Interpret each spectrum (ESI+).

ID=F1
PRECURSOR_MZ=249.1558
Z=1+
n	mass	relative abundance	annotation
1	68.0501	32.7	C4H6N+
2	85.0766	24.2	C4H9N2+
3	86.0606	63.9	C4H8NO+
4	101.0713	2.7	C4H9N2O+
5	103.0870	10.4	C4H11N2O+
6	105.0664	12.9	C3H9N2O2+
7	128.0705	5.3	C6H10NO2+
8	145.0974	8.0	C6H13N2O2+
9	147.0765	40.7	C5H11N2O3+
10	170.9169	6.8
11	171.0764	2.9	C7H11N2O3+ (loss of C2H10N2O)
12	188.9263	13.1
13	188.9902	2.6
14	197.0919	1.6
15	214.1188	16.1	C9H16N3O3+ (loss of H2O + NH3)
16	231.1447	3.5	C9H19N4O3+ (loss of H2O)
17	232.1293	19.7	C9H18N3O4+ (loss of NH3)
18	249.1558	100.0	C9H21N4O4+ (precursor)
Result: Negamycin, CN(CC(=O)O)NC(=O)CC(N)CC(O)CN; C9H20N4O4, [M+H]+. No standard was run. Likely class: Carboxylic acids and derivatives. It comes off at 0.7 min.
Structure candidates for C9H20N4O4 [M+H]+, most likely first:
- Negamycin, CN(CC(=O)O)NC(=O)CC(N)CC(O)CN: 0.92
- something else: 0.08

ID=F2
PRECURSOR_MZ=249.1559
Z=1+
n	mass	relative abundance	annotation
1	68.0501	34.0	C4H6N+
2	85.0766	23.2	C4H9N2+
3	86.0606	64.8	C4H8NO+
4	101.0705	2.2	C4H9N2O+
5	103.0868	8.4	C4H11N2O+
6	105.0665	14.6	C3H9N2O2+
7	128.0710	7.1	C6H10NO2+
8	145.0973	8.6	C6H13N2O2+
9	147.0765	42.2	C5H11N2O3+
10	152.9131	2.6
11	203.7735	2.9
12	214.1192	14.7	C9H16N3O3+ (loss of H2O + NH3)
13	231.1425	4.0
14	232.1290	23.8	C9H18N3O4+ (loss of NH3)
15	249.1559	100.0	C9H21N4O4+ (precursor)
Result: [M+H]+ of Negamycin (C9H20N4O4); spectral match. CN(CC(=O)O)NC(=O)CC(N)CC(O)CN. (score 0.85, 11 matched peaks). It comes off at 0.9 min.

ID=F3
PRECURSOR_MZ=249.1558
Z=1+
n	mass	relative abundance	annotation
1	68.0501	36.0	C4H6N+
2	85.0766	24.2	C4H9N2+
3	86.0605	65.8	C4H8NO+
4	101.0712	3.0	C4H9N2O+
5	103.0869	9.4	C4H11N2O+
6	105.0662	14.4	C3H9N2O2+
7	128.0708	4.7	C6H10NO2+
8	145.0971	8.3	C6H13N2O2+
9	147.0764	40.6	C5H11N2O3+
10	171.0769	2.2	C7H11N2O3+ (loss of C2H10N2O)
11	197.0923	2.2
12	214.1187	16.6	C9H16N3O3+ (loss of H2O + NH3)
13	231.1450	4.3
14	232.1291	20.7	C9H18N3O4+ (loss of NH3)
15	249.1557	100.0	C9H21N4O4+ (precursor)
Result: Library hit: Negamycin; C9H20N4O4; [M+H]+; CN(CC(=O)O)NC(=O)CC(N)CC(O)CN. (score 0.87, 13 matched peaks). It comes off at 0.6 min.

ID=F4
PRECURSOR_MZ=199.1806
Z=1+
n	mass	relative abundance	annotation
1	69.0707	6.7	C5H9+
2	72.0450	2.0
3	74.0971	100.0	C4H12N+
4	83.0860	6.5	C6H11+
5	97.1018	3.9
6	100.0762	34.2	C5H10NO+ (loss of C6H13N)
7	117.1023	3.2
8	122.9527	2.2
9	199.1807	57.5	C11H23N2O+ (precursor)
Result: Likely formula C11H22N2O ([M+H]+, ion C11H23N2O+). Likely class: Organic carbonic acids and derivatives. It comes off at 0.3 min.
Structure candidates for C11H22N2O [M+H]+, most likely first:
- 3-cyclohexyl-1,1-diethylurea, CCN(CC)C(=O)NC1CCCCC1: 0.20
- something else: 0.80

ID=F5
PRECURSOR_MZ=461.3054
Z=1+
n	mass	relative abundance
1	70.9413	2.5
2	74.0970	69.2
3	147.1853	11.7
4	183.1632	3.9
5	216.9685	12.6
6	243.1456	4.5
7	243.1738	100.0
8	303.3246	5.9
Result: Unknown. It comes off at 0.7 min.

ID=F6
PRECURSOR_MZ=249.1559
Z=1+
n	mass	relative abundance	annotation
1	65.0420	3.4
2	68.0500	33.3	C4H6N+
3	85.0765	25.2	C4H9N2+
4	86.0606	62.8	C4H8NO+
5	103.0868	10.5	C4H11N2O+
6	105.0661	12.9	C3H9N2O2+
7	128.0702	3.8	C6H10NO2+
8	145.0972	8.2	C6H13N2O2+
9	147.0765	43.4	C5H11N2O3+
10	214.1184	16.6	C9H16N3O3+ (loss of H2O + NH3)
11	220.7436	5.4
12	231.1452	4.0
13	232.1288	19.8	C9H18N3O4+ (loss of NH3)
14	249.1556	100.0	C9H21N4O4+ (precursor)
Result: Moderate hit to Negamycin, CN(CC(=O)O)NC(=O)CC(N)CC(O)CN; C9H20N4O4 as [M+H]+. The formula is firmer than the structure. Class: Organic acids and derivatives > Carboxylic acids and derivatives. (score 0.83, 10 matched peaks). It comes off at 1.0 min.

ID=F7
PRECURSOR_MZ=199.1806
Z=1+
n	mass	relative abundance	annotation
1	61.0113	8.9
2	69.0706	3.2
3	72.0450	2.6
4	74.0971	100.0	C4H12N+
5	83.0861	3.3
6	100.0761	37.9	C5H10NO+ (loss of C6H13N)
7	116.9663	3.1
8	117.1022	2.5
9	139.9827	2.0
10	152.9515	4.2
11	175.9736	11.4
12	176.9697	25.0
13	199.1808	66.0	C11H23N2O+ (precursor)
Result: Likely formula C11H22N2O ([M+H]+, ion C11H23N2O+). Likely class: Organic carbonic acids and derivatives. It comes off at 0.8 min.
Structure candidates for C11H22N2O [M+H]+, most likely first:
- 3-cyclohexyl-1,1-diethylurea, CCN(CC)C(=O)NC1CCCCC1: 0.20
- something else: 0.80

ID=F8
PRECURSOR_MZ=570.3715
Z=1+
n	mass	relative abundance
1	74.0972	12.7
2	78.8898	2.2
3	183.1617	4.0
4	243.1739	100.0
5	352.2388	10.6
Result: Not annotated. It comes off at 0.7 min.

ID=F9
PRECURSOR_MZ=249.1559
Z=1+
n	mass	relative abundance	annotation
1	68.0501	38.0	C4H6N+
2	85.0766	25.1	C4H9N2+
3	86.0606	66.0	C4H8NO+
4	101.0713	4.0	C4H9N2O+
5	103.0869	8.4	C4H11N2O+
6	105.0661	17.7	C3H9N2O2+
7	128.0709	6.0	C6H10NO2+
8	145.0973	9.1	C6H13N2O2+
9	147.0765	44.7	C5H11N2O3+
10	188.9260	3.2
11	197.0926	2.8
12	214.1187	13.9	C9H16N3O3+ (loss of H2O + NH3)
13	231.1452	4.9
14	232.1294	23.5	C9H18N3O4+ (loss of NH3)
15	249.1558	100.0	C9H21N4O4+ (precursor)
Result: Neutral formula C9H20N4O4 ([M+H]+); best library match Negamycin, SMILES CN(CC(=O)O)NC(=O)CC(N)CC(O)CN. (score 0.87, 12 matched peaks). It comes off at 0.8 min.

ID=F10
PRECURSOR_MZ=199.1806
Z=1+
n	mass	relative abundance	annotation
1	69.0703	4.4	C5H9+
2	72.0450	2.7
3	74.0970	100.0	C4H12N+
4	83.0858	4.2	C6H11+
5	100.0761	33.0	C5H10NO+ (loss of C6H13N)
6	117.1029	2.3
7	128.9512	2.5
8	154.0976	4.0
9	194.9439	3.7
10	199.1809	56.5	C11H23N2O+ (precursor)
Result: Likely formula C11H22N2O ([M+H]+, ion C11H23N2O+). Likely class: Organic carbonic acids and derivatives. It comes off at 0.6 min.
Structure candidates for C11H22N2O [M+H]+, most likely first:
- 3-cyclohexyl-1,1-diethylurea, CCN(CC)C(=O)NC1CCCCC1: 0.20
- something else: 0.80

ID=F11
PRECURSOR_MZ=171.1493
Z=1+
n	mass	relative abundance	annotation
1	55.0549	2.1
2	72.0450	38.8	C3H6NO+ (loss of C6H13N)
3	83.0861	8.1	C6H11+ (loss of C3H8N2O)
4	89.0714	71.5	C3H9N2O+ (loss of C6H10)
5	130.9665	3.3
6	148.9773	6.1
7	171.1492	100.0	C9H19N2O+ (precursor)
Result: Likely formula C9H18N2O ([M+H]+, ion C9H19N2O+). It comes off at 0.6 min.
Structure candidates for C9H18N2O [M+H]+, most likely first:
- 3-Cyclohexyl-1,1-dimethylurea, CN(C)C(=O)NC1CCCCC1: 0.14
- something else: 0.86

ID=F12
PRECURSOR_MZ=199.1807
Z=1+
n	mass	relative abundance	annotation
1	69.0706	4.3	C5H9+
2	72.0450	2.6
3	74.0970	100.0	C4H12N+
4	83.0860	6.0	C6H11+
5	97.1019	2.5
6	100.0761	34.8	C5H10NO+ (loss of C6H13N)
7	163.1486	2.7
8	194.9436	3.5
9	199.1811	59.7	C11H23N2O+ (precursor)
Result: Likely formula C11H22N2O ([M+H]+, ion C11H23N2O+). Likely class: Organic carbonic acids and derivatives. It comes off at 0.4 min.
Structure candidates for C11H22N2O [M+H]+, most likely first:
- 3-cyclohexyl-1,1-diethylurea, CCN(CC)C(=O)NC1CCCCC1: 0.20
- something else: 0.80

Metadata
MS platform: Q Exactive HF
Preparation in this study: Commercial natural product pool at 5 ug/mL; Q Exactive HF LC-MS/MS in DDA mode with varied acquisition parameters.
Run details: dose: 5 ug/mL; method: DDA, NCE 20; material: commercial natural products pool
Study: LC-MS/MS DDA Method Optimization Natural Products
